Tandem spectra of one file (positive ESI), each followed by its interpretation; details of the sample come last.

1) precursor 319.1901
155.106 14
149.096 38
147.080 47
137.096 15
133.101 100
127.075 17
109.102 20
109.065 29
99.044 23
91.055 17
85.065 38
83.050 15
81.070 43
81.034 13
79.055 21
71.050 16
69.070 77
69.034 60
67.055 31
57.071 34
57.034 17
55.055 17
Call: C19H27O4+; most likely C19H26O4 as [M+H]+. No structure assigned. Estimated probability 0.91. It comes off at 6.1 min.
Peak formulas, by exact mass: m/z 55.055 C4H7+; m/z 57.034 C3H5O+; m/z 57.071 C4H9+; m/z 67.055 C5H7+; m/z 69.034 C4H5O+; m/z 69.070 C5H9+; m/z 71.050 C4H7O+; m/z 79.055 C6H7+; m/z 81.034 C5H5O+; m/z 81.070 C6H9+; m/z 83.050 C5H7O+; m/z 85.065 C5H9O+; m/z 91.055 C7H7+; m/z 99.044 C5H7O2+; m/z 109.065 C7H9O+; m/z 109.102 C8H13+; m/z 127.075 C7H11O2+; m/z 133.101 C10H13+; m/z 137.096 C9H13O+; m/z 147.080 C10H11O+; m/z 149.096 C10H13O+; m/z 155.106 C9H15O2+

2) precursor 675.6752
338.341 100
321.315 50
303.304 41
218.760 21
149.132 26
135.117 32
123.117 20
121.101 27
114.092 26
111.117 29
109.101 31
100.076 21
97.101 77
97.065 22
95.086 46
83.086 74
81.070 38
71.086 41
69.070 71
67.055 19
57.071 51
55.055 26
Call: Composition C44H87N2O2+; not identified further. Class: Fatty Acyls. Estimated probability 0.99. It comes off at 6.4 min.
Peak formulas, by exact mass: m/z 55.055 C4H7+; m/z 57.071 C4H9+; m/z 67.055 C5H7+; m/z 69.070 C5H9+; m/z 71.086 C5H11+; m/z 81.070 C6H9+; m/z 83.086 C6H11+; m/z 95.086 C7H11+; m/z 97.065 C6H9O+; m/z 97.101 C7H13+; m/z 100.076 C5H10NO+; m/z 109.101 C8H13+; m/z 111.117 C8H15+; m/z 114.092 C6H12NO+; m/z 121.101 C9H13+; m/z 123.117 C9H15+; m/z 135.117 C10H15+; m/z 149.132 C11H17+; m/z 321.315 C22H41O+; m/z 338.341 C22H44NO+

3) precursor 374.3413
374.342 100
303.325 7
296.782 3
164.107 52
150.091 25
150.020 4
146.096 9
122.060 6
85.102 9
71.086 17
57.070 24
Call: C25H44NO+; most likely C25H43NO as [M+H]+. No structure assigned. Estimated probability 0.94. It comes off at 6.5 min.
Peak formulas, by exact mass: m/z 57.070 C4H9+; m/z 71.086 C5H11+; m/z 85.102 C6H13+; m/z 122.060 C7H8NO+; m/z 146.096 C10H12N+; m/z 150.091 C9H12NO+; m/z 164.107 C10H14NO+; m/z 374.342 C25H44NO+ (precursor)

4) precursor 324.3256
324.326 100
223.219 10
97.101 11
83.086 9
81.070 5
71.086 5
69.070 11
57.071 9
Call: Composition C21H42NO+; not identified further. Estimated probability 1.00. It comes off at 6.3 min.
Peak formulas, by exact mass: m/z 57.071 C4H9+; m/z 69.070 C5H9+; m/z 71.086 C5H11+; m/z 81.070 C6H9+; m/z 83.086 C6H11+; m/z 97.101 C7H13+; m/z 324.326 C21H42NO+ (precursor)

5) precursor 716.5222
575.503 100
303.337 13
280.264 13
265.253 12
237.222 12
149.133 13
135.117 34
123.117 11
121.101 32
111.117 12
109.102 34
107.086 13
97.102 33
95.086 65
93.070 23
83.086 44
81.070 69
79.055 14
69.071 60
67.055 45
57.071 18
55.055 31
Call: [M+H]+ of PE 34:2, C39H74NO8P (rule-based lipid annotation). It comes off at 8.0 min.
Peak formulas, by exact mass: m/z 55.055 C4H7+; m/z 57.071 C4H9+; m/z 67.055 C5H7+; m/z 69.071 C5H9+; m/z 79.055 C6H7+; m/z 81.070 C6H9+; m/z 83.086 C6H11+; m/z 93.070 C7H9+; m/z 95.086 C7H11+; m/z 97.102 C7H13+; m/z 107.086 C8H11+; m/z 109.102 C8H13+; m/z 111.117 C8H15+; m/z 121.101 C9H13+; m/z 123.117 C9H15+; m/z 135.117 C10H15+; m/z 149.133 C11H17+; m/z 237.222 C16H29O+; m/z 265.253 C18H33O+; m/z 280.264 C18H34NO+; m/z 575.503 C37H67O4+

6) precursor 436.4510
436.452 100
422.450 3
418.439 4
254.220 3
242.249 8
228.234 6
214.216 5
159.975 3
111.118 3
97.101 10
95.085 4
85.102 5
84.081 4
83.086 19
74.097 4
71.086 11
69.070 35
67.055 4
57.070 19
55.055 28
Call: Composition C29H58NO+; not identified further. Estimated probability 0.93. It comes off at 7.4 min.
Peak formulas, by exact mass: m/z 55.055 C4H7+; m/z 57.070 C4H9+; m/z 67.055 C5H7+; m/z 69.070 C5H9+; m/z 71.086 C5H11+; m/z 74.097 C4H12N+; m/z 83.086 C6H11+; m/z 84.081 C5H10N+; m/z 85.102 C6H13+; m/z 95.085 C7H11+; m/z 97.101 C7H13+; m/z 111.118 C8H15+; m/z 214.216 C13H28NO+; m/z 242.249 C15H32NO+; m/z 436.452 C29H58NO+ (precursor)

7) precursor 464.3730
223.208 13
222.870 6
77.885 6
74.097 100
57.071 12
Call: Composition C28H50NO4+; not identified further. Estimated probability 0.92. It comes off at 6.3 min.
Peak formulas, by exact mass: m/z 57.071 C4H9+; m/z 74.097 C4H12N+

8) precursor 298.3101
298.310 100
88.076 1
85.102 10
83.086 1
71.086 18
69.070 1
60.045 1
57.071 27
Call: Composition C19H40NO+; not identified further. Estimated probability 1.00. It comes off at 6.3 min.
Peak formulas, by exact mass: m/z 57.071 C4H9+; m/z 69.070 C5H9+; m/z 71.086 C5H11+; m/z 85.102 C6H13+; m/z 298.310 C19H40NO+ (precursor)

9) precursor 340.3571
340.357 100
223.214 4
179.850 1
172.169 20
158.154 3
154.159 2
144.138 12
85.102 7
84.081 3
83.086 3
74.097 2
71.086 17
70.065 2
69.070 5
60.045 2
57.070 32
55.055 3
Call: C22H46NO+; most likely C22H45NO as [M+H]+. No structure assigned. Estimated probability 0.96. It comes off at 6.3 min.
Peak formulas, by exact mass: m/z 55.055 C4H7+; m/z 57.070 C4H9+; m/z 60.045 C2H6NO+; m/z 69.070 C5H9+; m/z 70.065 C4H8N+; m/z 71.086 C5H11+; m/z 74.097 C4H12N+; m/z 83.086 C6H11+; m/z 84.081 C5H10N+; m/z 85.102 C6H13+; m/z 144.138 C8H18NO+; m/z 154.159 C10H20N+; m/z 158.154 C9H20NO+; m/z 172.169 C10H22NO+; m/z 340.357 C22H46NO+ (precursor)

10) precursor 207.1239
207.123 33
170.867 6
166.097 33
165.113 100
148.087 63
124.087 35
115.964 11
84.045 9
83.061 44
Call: Composition C10H15N4O+; not identified further. Estimated probability 0.95. It comes off at 6.2 min.
Peak formulas, by exact mass: m/z 83.061 C4H7N2+; m/z 84.045 C4H6NO+; m/z 124.087 C6H10N3+ loss of C4H5NO; m/z 148.087 C8H10N3+ loss of C2H5NO; m/z 165.113 C8H13N4+ loss of C2H2O; m/z 166.097 C8H12N3O+ loss of C2H3N; m/z 207.123 C10H15N4O+ (precursor)

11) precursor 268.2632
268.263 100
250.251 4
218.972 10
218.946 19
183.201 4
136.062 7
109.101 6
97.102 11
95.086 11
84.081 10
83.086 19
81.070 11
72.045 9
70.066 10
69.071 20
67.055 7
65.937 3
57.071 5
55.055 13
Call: Composition C17H34NO+; not identified further. Estimated probability 0.97. It comes off at 6.2 min.
Peak formulas, by exact mass: m/z 55.055 C4H7+; m/z 57.071 C4H9+; m/z 67.055 C5H7+; m/z 69.071 C5H9+; m/z 70.066 C4H8N+; m/z 72.045 C3H6NO+; m/z 81.070 C6H9+; m/z 83.086 C6H11+; m/z 84.081 C5H10N+; m/z 95.086 C7H11+; m/z 97.102 C7H13+; m/z 109.101 C8H13+; m/z 268.263 C17H34NO+ (precursor)
Ranked candidates for C17H33NO [M+H]+: N-cycloheptadecylidenehydroxylamine, ON=C1CCCCCCCCCCCCCCCC1 (0.09); 17-iminoheptadecan-2-one, CC(=O)CCCCCCCCCCCCCCC=N (0.09); CCCCCCCCC=CCCCCCCCN=O (in silico) (0.07); something else (0.75)

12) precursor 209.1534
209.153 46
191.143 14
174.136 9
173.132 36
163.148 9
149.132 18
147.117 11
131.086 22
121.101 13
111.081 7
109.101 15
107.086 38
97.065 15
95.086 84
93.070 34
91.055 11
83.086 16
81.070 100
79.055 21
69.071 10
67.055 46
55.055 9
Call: Composition C13H21O2+; not identified further. Estimated probability 1.00. It comes off at 6.1 min.
Peak formulas, by exact mass: m/z 55.055 C4H7+; m/z 67.055 C5H7+; m/z 69.071 C5H9+; m/z 79.055 C6H7+; m/z 81.070 C6H9+; m/z 83.086 C6H11+; m/z 91.055 C7H7+; m/z 93.070 C7H9+; m/z 95.086 C7H11+; m/z 97.065 C6H9O+; m/z 107.086 C8H11+; m/z 109.101 C8H13+; m/z 111.081 C7H11O+ loss of C6H10O; m/z 121.101 C9H13+ loss of C4H8O2; m/z 131.086 C10H11+ loss of C3H10O2; m/z 147.117 C11H15+ loss of C2H6O2; m/z 149.132 C11H17+ loss of C2H4O2; m/z 163.148 C12H19+ loss of CH2O2; m/z 173.132 C13H17+ loss of 2 H2O; m/z 191.143 C13H19O+ loss of H2O; m/z 209.153 C13H21O2+ (precursor)

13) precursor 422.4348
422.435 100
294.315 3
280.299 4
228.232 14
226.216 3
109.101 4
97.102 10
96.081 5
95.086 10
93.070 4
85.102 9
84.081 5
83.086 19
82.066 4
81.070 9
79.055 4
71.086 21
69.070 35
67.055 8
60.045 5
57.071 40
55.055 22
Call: Composition C28H56NO+; not identified further. Estimated probability 0.99. It comes off at 7.1 min.
Peak formulas, by exact mass: m/z 55.055 C4H7+; m/z 57.071 C4H9+; m/z 60.045 C2H6NO+; m/z 67.055 C5H7+; m/z 69.070 C5H9+; m/z 71.086 C5H11+; m/z 79.055 C6H7+; m/z 81.070 C6H9+; m/z 82.066 C5H8N+; m/z 83.086 C6H11+; m/z 84.081 C5H10N+; m/z 85.102 C6H13+; m/z 93.070 C7H9+; m/z 95.086 C7H11+; m/z 96.081 C6H10N+; m/z 97.102 C7H13+; m/z 109.101 C8H13+; m/z 226.216 C14H28NO+; m/z 228.232 C14H30NO+; m/z 280.299 C19H38N+; m/z 294.315 C20H40N+; m/z 422.435 C28H56NO+ (precursor)

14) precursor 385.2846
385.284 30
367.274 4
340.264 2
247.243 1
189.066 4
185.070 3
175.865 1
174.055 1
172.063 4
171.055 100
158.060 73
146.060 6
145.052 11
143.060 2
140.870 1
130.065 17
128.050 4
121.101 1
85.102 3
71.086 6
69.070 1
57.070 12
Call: C24H37N2O2+; most likely C24H36N2O2 as [M+H]+. No structure assigned. Estimated probability 0.80. It comes off at 6.1 min.
Peak formulas, by exact mass: m/z 57.070 C4H9+; m/z 71.086 C5H11+; m/z 130.065 C9H8N+; m/z 145.052 C9H7NO+•; m/z 146.060 C9H8NO+; m/z 158.060 C10H8NO+; m/z 171.055 C10H7N2O+; m/z 385.284 C24H37N2O2+ (precursor)

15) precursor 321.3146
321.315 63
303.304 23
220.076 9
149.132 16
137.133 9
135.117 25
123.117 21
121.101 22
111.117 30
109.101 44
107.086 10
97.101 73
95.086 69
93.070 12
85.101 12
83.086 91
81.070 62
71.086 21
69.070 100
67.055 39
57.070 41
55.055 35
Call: Composition C22H41O+; not identified further. Class: Fatty Acyls. May be an in-source fragment. Estimated probability 1.00. It comes off at 6.4 min.
Peak formulas, by exact mass: m/z 55.055 C4H7+; m/z 57.070 C4H9+; m/z 67.055 C5H7+; m/z 69.070 C5H9+; m/z 71.086 C5H11+; m/z 81.070 C6H9+; m/z 83.086 C6H11+; m/z 85.101 C6H13+; m/z 93.070 C7H9+; m/z 95.086 C7H11+; m/z 97.101 C7H13+; m/z 107.086 C8H11+; m/z 109.101 C8H13+; m/z 111.117 C8H15+; m/z 121.101 C9H13+; m/z 123.117 C9H15+; m/z 135.117 C10H15+; m/z 137.133 C10H17+; m/z 149.132 C11H17+; m/z 303.304 C22H39+ loss of H2O; m/z 321.315 C22H41O+ (precursor)

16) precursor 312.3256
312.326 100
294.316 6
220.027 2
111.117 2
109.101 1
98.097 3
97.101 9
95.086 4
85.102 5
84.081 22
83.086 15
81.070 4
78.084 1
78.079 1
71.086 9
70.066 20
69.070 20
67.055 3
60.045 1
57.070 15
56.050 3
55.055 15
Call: C20H42NO+; most likely C20H41NO as [M+H]+. No structure assigned. Estimated probability 0.90. It comes off at 6.7 min.
Peak formulas, by exact mass: m/z 55.055 C4H7+; m/z 56.050 C3H6N+; m/z 57.070 C4H9+; m/z 60.045 C2H6NO+; m/z 67.055 C5H7+; m/z 69.070 C5H9+; m/z 70.066 C4H8N+; m/z 71.086 C5H11+; m/z 81.070 C6H9+; m/z 83.086 C6H11+; m/z 84.081 C5H10N+; m/z 85.102 C6H13+; m/z 95.086 C7H11+; m/z 97.101 C7H13+; m/z 98.097 C6H12N+; m/z 109.101 C8H13+; m/z 111.117 C8H15+; m/z 294.316 C20H40N+ loss of H2O; m/z 312.326 C20H42NO+ (precursor)

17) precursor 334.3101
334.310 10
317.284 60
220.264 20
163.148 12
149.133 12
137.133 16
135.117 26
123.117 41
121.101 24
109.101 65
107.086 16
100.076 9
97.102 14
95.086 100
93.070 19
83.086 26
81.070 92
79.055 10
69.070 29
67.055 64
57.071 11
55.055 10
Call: Composition C22H40NO+; not identified further. Class: Fatty Acyls. Estimated probability 1.00. It comes off at 6.1 min.
Peak formulas, by exact mass: m/z 55.055 C4H7+; m/z 57.071 C4H9+; m/z 67.055 C5H7+; m/z 69.070 C5H9+; m/z 79.055 C6H7+; m/z 81.070 C6H9+; m/z 83.086 C6H11+; m/z 93.070 C7H9+; m/z 95.086 C7H11+; m/z 97.102 C7H13+; m/z 100.076 C5H10NO+; m/z 107.086 C8H11+; m/z 109.101 C8H13+; m/z 121.101 C9H13+; m/z 123.117 C9H15+; m/z 135.117 C10H15+; m/z 137.133 C10H17+; m/z 149.133 C11H17+; m/z 163.148 C12H19+; m/z 317.284 C22H37O+ loss of NH3; m/z 334.310 C22H40NO+ (precursor)

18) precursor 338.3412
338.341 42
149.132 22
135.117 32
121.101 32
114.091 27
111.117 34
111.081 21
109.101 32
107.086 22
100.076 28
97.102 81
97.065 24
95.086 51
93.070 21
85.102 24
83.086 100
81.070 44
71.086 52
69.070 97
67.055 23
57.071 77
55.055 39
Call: Composition C22H44NO+; not identified further. Class: Fatty Acyls. May be an in-source fragment. Estimated probability 1.00. It comes off at 6.4 min.
Peak formulas, by exact mass: m/z 55.055 C4H7+; m/z 57.071 C4H9+; m/z 67.055 C5H7+; m/z 69.070 C5H9+; m/z 71.086 C5H11+; m/z 81.070 C6H9+; m/z 83.086 C6H11+; m/z 85.102 C6H13+; m/z 93.070 C7H9+; m/z 95.086 C7H11+; m/z 97.065 C6H9O+; m/z 97.102 C7H13+; m/z 100.076 C5H10NO+; m/z 107.086 C8H11+; m/z 109.101 C8H13+; m/z 111.081 C7H11O+; m/z 111.117 C8H15+; m/z 114.091 C6H12NO+; m/z 121.101 C9H13+; m/z 135.117 C10H15+; m/z 149.132 C11H17+; m/z 338.341 C22H44NO+ (precursor)

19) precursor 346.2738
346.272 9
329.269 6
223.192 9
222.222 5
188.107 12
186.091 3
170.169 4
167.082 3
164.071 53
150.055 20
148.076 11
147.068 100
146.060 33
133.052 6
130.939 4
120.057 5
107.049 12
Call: Composition C22H36NO2+; not identified further. Estimated probability 0.97. It comes off at 6.9 min.
Peak formulas, by exact mass: m/z 107.049 C7H7O+; m/z 146.060 C9H8NO+; m/z 147.068 C9H9NO+•; m/z 148.076 C9H10NO+; m/z 150.055 C8H8NO2+; m/z 164.071 C9H10NO2+; m/z 188.107 C12H14NO+; m/z 222.222 C15H28N+; m/z 346.272 C22H36NO2+ (precursor)

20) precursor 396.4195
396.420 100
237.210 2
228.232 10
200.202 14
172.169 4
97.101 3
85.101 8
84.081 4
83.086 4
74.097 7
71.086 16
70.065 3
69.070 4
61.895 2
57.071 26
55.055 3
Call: C26H54NO+; most likely C26H53NO as [M+H]+. No structure assigned. Estimated probability 0.92. It comes off at 7.1 min.
Peak formulas, by exact mass: m/z 55.055 C4H7+; m/z 57.071 C4H9+; m/z 69.070 C5H9+; m/z 70.065 C4H8N+; m/z 71.086 C5H11+; m/z 74.097 C4H12N+; m/z 83.086 C6H11+; m/z 84.081 C5H10N+; m/z 85.101 C6H13+; m/z 97.101 C7H13+; m/z 172.169 C10H22NO+; m/z 200.202 C12H26NO+; m/z 228.232 C14H30NO+; m/z 396.420 C26H54NO+ (precursor)

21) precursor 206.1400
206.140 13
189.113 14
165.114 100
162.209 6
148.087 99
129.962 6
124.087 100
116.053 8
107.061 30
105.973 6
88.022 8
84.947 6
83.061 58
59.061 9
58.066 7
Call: Composition C10H16N5+; not identified further. Estimated probability 1.00. It comes off at 8.0 min.
Peak formulas, by exact mass: m/z 58.066 C3H8N+; m/z 59.061 C2H7N2+; m/z 83.061 C4H7N2+; m/z 107.061 C6H7N2+ loss of C4H9N3; m/z 124.087 C6H10N3+ loss of C4H6N2; m/z 148.087 C8H10N3+ loss of C2H6N2; m/z 165.114 C8H13N4+ loss of C2H3N; m/z 189.113 C10H13N4+ loss of NH3; m/z 206.140 C10H16N5+ (precursor)

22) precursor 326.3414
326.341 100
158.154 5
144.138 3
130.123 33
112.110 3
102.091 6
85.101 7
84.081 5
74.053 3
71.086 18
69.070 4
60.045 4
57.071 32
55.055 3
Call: C21H44NO+; most likely C21H43NO as [M+H]+. No structure assigned. Estimated probability 0.92. It comes off at 6.2 min.
Peak formulas, by exact mass: m/z 55.055 C4H7+; m/z 57.071 C4H9+; m/z 60.045 C2H6NO+; m/z 69.070 C5H9+; m/z 71.086 C5H11+; m/z 84.081 C5H10N+; m/z 85.101 C6H13+; m/z 102.091 C5H12NO+; m/z 130.123 C7H16NO+; m/z 144.138 C8H18NO+; m/z 158.154 C9H20NO+; m/z 326.341 C21H44NO+ (precursor)

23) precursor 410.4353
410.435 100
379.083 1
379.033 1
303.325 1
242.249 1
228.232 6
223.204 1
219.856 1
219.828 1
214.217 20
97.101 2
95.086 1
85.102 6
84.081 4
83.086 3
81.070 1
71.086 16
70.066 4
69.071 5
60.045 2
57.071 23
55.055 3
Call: C27H56NO+; most likely C27H55NO as [M+H]+. No structure assigned. Estimated probability 0.91. It comes off at 7.3 min.
Peak formulas, by exact mass: m/z 55.055 C4H7+; m/z 57.071 C4H9+; m/z 60.045 C2H6NO+; m/z 69.071 C5H9+; m/z 70.066 C4H8N+; m/z 71.086 C5H11+; m/z 81.070 C6H9+; m/z 83.086 C6H11+; m/z 84.081 C5H10N+; m/z 85.102 C6H13+; m/z 95.086 C7H11+; m/z 97.101 C7H13+; m/z 214.217 C13H28NO+; m/z 228.232 C14H30NO+; m/z 410.435 C27H56NO+ (precursor)

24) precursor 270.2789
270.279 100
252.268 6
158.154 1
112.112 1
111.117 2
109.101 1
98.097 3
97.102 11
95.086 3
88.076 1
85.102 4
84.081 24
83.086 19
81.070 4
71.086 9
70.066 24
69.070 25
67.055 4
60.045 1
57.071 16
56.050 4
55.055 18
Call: Composition C17H36NO+; not identified further. Estimated probability 1.00. It comes off at 6.3 min.
Peak formulas, by exact mass: m/z 55.055 C4H7+; m/z 56.050 C3H6N+; m/z 57.071 C4H9+; m/z 67.055 C5H7+; m/z 69.070 C5H9+; m/z 70.066 C4H8N+; m/z 71.086 C5H11+; m/z 81.070 C6H9+; m/z 83.086 C6H11+; m/z 84.081 C5H10N+; m/z 85.102 C6H13+; m/z 95.086 C7H11+; m/z 97.102 C7H13+; m/z 98.097 C6H12N+; m/z 109.101 C8H13+; m/z 111.117 C8H15+; m/z 252.268 C17H34N+ loss of H2O; m/z 270.279 C17H36NO+ (precursor)

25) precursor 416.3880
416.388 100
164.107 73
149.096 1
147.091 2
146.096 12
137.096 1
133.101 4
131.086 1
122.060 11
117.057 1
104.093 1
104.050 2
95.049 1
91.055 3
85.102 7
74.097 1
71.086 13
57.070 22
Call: C28H50NO+; most likely C28H49NO as [M+H]+. No structure assigned. Estimated probability 0.94. It comes off at 7.0 min.
Peak formulas, by exact mass: m/z 57.070 C4H9+; m/z 71.086 C5H11+; m/z 85.102 C6H13+; m/z 91.055 C7H7+; m/z 122.060 C7H8NO+; m/z 133.101 C10H13+; m/z 146.096 C10H12N+; m/z 164.107 C10H14NO+; m/z 416.388 C28H50NO+ (precursor)

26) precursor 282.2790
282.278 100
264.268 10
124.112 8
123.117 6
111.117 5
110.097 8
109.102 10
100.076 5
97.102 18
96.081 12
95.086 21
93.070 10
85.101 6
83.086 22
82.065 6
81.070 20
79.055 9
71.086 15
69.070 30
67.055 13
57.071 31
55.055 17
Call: Composition C18H36NO+; not identified further. May be an in-source fragment. Estimated probability 1.00. It comes off at 6.2 min.
Peak formulas, by exact mass: m/z 55.055 C4H7+; m/z 57.071 C4H9+; m/z 67.055 C5H7+; m/z 69.070 C5H9+; m/z 71.086 C5H11+; m/z 79.055 C6H7+; m/z 81.070 C6H9+; m/z 82.065 C5H8N+; m/z 83.086 C6H11+; m/z 85.101 C6H13+; m/z 93.070 C7H9+; m/z 95.086 C7H11+; m/z 96.081 C6H10N+; m/z 97.102 C7H13+; m/z 100.076 C5H10NO+; m/z 109.102 C8H13+; m/z 110.097 C7H12N+; m/z 111.117 C8H15+; m/z 123.117 C9H15+; m/z 124.112 C8H14N+; m/z 264.268 C18H34N+ loss of H2O; m/z 282.278 C18H36NO+ (precursor)

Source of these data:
Sample origin: Pseudomonas donghuensis
Mass spectrometer: Q Exactive HF
Sample metadata: strain: SVBP6; genotype: wild type
Project: Pseudomonas donghuensis - fungistatic metabolite - Kinetic profile
Tags: Natural compounds, rhizobacteria, Membrane protein
